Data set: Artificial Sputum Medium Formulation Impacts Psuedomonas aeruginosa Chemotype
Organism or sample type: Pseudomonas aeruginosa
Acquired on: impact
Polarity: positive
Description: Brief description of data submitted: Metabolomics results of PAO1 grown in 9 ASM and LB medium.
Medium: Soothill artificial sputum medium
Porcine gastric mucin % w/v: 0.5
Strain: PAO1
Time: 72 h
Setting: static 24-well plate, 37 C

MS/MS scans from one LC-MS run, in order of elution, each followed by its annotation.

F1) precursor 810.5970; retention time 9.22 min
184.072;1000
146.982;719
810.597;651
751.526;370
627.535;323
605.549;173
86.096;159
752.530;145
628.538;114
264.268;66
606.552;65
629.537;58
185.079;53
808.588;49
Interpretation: Main product ions: 751.526 C41H77NaO8P+, 146.982 C2H5NaO4P+. Composition C44H86NNaO8P+; not identified further. Class: Glycerophospholipids.

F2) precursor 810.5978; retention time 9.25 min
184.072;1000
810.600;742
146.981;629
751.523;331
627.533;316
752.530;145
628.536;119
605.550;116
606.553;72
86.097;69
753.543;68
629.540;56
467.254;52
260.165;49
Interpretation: Fragments: 751.523 C41H77NaO8P+, 146.981 C2H5NaO4P+. Composition C44H86NNaO8P+; not identified further. Class: Glycerophospholipids.

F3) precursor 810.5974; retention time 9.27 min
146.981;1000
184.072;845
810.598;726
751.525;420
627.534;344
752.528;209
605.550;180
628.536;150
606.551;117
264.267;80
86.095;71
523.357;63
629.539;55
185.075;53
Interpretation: Assigned ions: 751.525 C41H77NaO8P+, 146.981 C2H5NaO4P+. Composition C44H86NNaO8P+; not identified further. Class: Glycerophospholipids.

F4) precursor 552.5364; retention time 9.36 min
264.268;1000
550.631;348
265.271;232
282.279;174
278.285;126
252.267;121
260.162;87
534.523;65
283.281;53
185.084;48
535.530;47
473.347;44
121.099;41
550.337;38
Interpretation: Fragments: 282.279 C18H36NO+, 278.285 C19H36N+, 264.268 C18H34N+. Lipid: Cer 18:1;O2/17:0 (C35H69NO3, [M+H]+). Double-bond positions are not determined.

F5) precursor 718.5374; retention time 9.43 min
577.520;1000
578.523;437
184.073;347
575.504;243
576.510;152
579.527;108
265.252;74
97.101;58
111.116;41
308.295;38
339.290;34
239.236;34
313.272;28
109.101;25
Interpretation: Assigned ions: 577.520 C37H69O4+, 576.510 C33H71NO4P+, 575.504 C37H67O4+, 184.073 C5H15NO4P+. Composition C39H77NO8P+; not identified further. Class: Glycerophospholipids.

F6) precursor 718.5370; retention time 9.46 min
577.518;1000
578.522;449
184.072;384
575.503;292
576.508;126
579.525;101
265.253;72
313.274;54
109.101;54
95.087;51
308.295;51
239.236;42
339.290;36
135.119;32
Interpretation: Assigned ions: 577.518 C37H69O4+, 575.503 C37H67O4+, 313.274 C19H37O3+, 265.253 C18H33O+, 184.072 C5H15NO4P+, 109.101 C8H13+. Composition C39H77NO8P+; not identified further. Class: Glycerophospholipids.

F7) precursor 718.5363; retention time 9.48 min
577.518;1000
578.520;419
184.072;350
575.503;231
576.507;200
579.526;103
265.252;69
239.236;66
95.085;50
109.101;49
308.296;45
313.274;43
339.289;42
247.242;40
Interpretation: Fragment formulas: 577.518 C37H69O4+, 576.507 C33H71NO4P+, 575.503 C37H67O4+, 265.252 C18H33O+, 239.236 C16H31O+, 184.072 C5H15NO4P+. Composition C39H77NO8P+; not identified further. Class: Glycerophospholipids.

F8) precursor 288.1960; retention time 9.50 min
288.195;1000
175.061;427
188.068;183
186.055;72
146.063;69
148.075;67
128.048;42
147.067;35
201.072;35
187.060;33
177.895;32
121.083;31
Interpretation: Assigned ions: 188.068 C11H10NO2+, 148.075 C9H10NO+, 128.048 C9H6N+. Composition C18H26NO2+; not identified further. Class: Quinolines and derivatives.

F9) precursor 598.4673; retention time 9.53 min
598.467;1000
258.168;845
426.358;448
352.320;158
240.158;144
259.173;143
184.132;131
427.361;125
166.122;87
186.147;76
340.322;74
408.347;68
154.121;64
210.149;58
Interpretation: Main product ions: 426.358 C25H48NO4+, 352.320 C22H42NO2+, 258.168 C13H24NO4+. Ion C34H64NO7+; neutral C34H63NO7, RDBE 4; structure open.

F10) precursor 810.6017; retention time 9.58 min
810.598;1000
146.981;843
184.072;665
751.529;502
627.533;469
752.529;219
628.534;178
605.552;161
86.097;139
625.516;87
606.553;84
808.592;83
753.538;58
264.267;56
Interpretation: Main product ions: 753.538 C41H79NaO8P+, 751.529 C41H77NaO8P+, 146.981 C2H5NaO4P+, 86.097 C5H12N+. Composition C44H86NNaO8P+; not identified further. Class: Glycerophospholipids.

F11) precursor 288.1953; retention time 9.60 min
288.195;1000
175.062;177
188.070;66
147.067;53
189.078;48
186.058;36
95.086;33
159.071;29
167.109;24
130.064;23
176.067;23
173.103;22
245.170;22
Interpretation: Main product ions: 188.070 C11H10NO2+, 95.086 C7H11+. Composition C18H26NO2+; not identified further. Class: Quinolines and derivatives.

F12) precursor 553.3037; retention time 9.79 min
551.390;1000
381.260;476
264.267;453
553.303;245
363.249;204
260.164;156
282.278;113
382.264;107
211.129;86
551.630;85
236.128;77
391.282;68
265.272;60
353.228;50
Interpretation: No confident match or formula.

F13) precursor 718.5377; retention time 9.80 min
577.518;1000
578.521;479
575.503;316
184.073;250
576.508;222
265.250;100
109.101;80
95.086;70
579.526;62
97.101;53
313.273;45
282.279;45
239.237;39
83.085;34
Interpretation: Fragments: 577.518 C37H69O4+, 575.503 C37H67O4+. Composition C39H77NO8P+; not identified further. Class: Glycerophospholipids.

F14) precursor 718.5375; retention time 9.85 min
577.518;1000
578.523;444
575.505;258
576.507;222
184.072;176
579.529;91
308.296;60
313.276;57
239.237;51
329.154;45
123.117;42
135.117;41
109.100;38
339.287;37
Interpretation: Main product ions: 577.518 C37H69O4+, 576.507 C33H71NO4P+, 575.505 C37H67O4+, 184.072 C5H15NO4P+. Composition C39H77NO8P+; not identified further.

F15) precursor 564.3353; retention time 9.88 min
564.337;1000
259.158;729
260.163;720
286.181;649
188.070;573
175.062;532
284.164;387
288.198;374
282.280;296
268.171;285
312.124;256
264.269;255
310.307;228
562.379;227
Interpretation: Unknown.

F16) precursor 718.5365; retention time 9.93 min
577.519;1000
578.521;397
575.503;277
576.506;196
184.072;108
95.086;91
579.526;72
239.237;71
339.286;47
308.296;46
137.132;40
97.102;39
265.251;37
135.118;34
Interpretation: Peaks explained: 577.519 C37H69O4+, 575.503 C37H67O4+. Composition C39H77NO8P+; not identified further. Class: Glycerophospholipids.

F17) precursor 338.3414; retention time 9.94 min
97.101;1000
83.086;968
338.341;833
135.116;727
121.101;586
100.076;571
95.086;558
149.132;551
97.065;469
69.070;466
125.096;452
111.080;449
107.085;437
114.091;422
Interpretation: Fragment formulas: 135.116 C10H15+, 121.101 C9H13+, 97.101 C7H13+, 83.086 C6H11+. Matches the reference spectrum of FA 22:1 amide: C22H43NO, ion [M+H]+. Compound class: fatty acid amide.

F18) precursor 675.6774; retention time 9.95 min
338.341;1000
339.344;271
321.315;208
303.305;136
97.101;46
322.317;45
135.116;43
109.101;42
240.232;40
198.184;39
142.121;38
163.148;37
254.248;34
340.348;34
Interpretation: Assigned ions: 338.341 C22H44NO+, 321.315 C22H41O+, 303.305 C22H39+, 97.101 C7H13+. Composition C44H87N2O2+; not identified further. Class: Fatty Acyls.

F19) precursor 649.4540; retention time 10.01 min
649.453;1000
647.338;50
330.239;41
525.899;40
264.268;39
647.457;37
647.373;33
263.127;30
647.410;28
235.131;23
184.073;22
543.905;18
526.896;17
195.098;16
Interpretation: Not annotated.

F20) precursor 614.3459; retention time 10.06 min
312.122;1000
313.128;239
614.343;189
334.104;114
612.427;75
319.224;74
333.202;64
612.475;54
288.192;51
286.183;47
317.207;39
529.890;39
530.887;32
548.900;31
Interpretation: Not annotated.

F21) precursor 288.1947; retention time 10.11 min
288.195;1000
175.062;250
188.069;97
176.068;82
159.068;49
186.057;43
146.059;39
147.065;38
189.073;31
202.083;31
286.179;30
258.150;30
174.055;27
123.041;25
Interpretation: Main product ions: 258.150 C16H20NO2+, 188.069 C11H10NO2+, 174.055 C10H8NO2+, 146.059 C9H8NO+. Composition C18H26NO2+; not identified further.

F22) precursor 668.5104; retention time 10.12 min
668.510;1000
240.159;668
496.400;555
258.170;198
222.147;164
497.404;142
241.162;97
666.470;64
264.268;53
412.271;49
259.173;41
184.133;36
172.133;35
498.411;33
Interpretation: No annotation.

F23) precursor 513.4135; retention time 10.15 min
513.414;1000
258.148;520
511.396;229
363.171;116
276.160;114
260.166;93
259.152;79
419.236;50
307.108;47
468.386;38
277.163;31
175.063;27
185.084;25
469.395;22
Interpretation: No annotation.

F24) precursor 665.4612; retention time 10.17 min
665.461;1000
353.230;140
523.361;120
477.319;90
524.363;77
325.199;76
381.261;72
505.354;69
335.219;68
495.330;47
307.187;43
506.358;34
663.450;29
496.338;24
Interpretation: No confident match or formula.

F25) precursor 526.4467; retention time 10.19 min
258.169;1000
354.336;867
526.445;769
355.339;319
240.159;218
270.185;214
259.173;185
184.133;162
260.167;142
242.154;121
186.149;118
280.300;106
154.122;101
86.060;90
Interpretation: No annotation.

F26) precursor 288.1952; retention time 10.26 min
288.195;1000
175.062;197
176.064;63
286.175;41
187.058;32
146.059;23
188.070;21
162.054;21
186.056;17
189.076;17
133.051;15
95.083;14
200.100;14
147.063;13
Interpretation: Assigned ions: 188.070 C11H10NO2+, 162.054 C9H8NO2+, 146.059 C9H8NO+. Composition C18H26NO2+; not identified further. Class: Quinolines and derivatives.

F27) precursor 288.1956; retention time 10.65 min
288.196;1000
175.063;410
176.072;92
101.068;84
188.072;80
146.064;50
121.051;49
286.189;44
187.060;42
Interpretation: Composition C18H26NO2+; not identified further. Class: Quinolines and derivatives.

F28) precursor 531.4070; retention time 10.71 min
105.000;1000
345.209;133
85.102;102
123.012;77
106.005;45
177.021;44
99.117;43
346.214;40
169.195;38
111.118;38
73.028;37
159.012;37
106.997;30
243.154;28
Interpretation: Peaks explained: 345.209 C18H33O4S+, 123.012 C3H7O3S+, 105.000 C3H5O2S+, 85.102 C6H13+. Ion C30H59O5S+, likely [M+H]+ of C30H58O5S; structure open. Class: Carboxylic acids and derivatives.
Structure candidates for C30H58O5S [M+H]+, most likely first: Didodecyl 3,3'-sulphinylbispropionate, CCCCCCCCCCCCOC(=O)CC[S+]([O-])CCC(=O)OCCCCCCCCCCCC 0.44 | CCCCCCCCCCCCOC(=O)CCSCCC(=O)OCCCCCCC(O)CCCCC 0.04 | CCCCCCCCCCCCOC(=O)CCSCC(O)C(=O)OCCCCCCCCCCCC 0.03 | CCCCCCCCCCCCOC(=O)CCSCCC(=O)OCCCCCCCCCCCCO (in silico) 0.03 | something else 0.46

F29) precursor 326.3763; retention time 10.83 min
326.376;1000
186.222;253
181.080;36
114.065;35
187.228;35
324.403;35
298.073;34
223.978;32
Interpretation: Didecyl-dimethylammonium, CCCCCCCCCC[N+](C)(C)CCCCCCCCCC or a close isomer (C22H48N, [M]+). Class: Organonitrogen compounds.
Structure candidates for C22H48N [M]+, most likely first: Didecyl-dimethylammonium, CCCCCCCCCC[N+](C)(C)CCCCCCCCCC 0.92 | something else 0.08

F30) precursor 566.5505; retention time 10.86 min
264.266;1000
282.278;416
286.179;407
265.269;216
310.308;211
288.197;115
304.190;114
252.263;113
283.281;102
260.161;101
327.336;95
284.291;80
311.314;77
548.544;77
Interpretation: Peaks explained: 310.308 C20H40NO+, 282.278 C18H36NO+, 264.266 C18H34N+. Level 3: Cer 18:1;O2/18:0 | C36H71NO3 | [M+H]+.
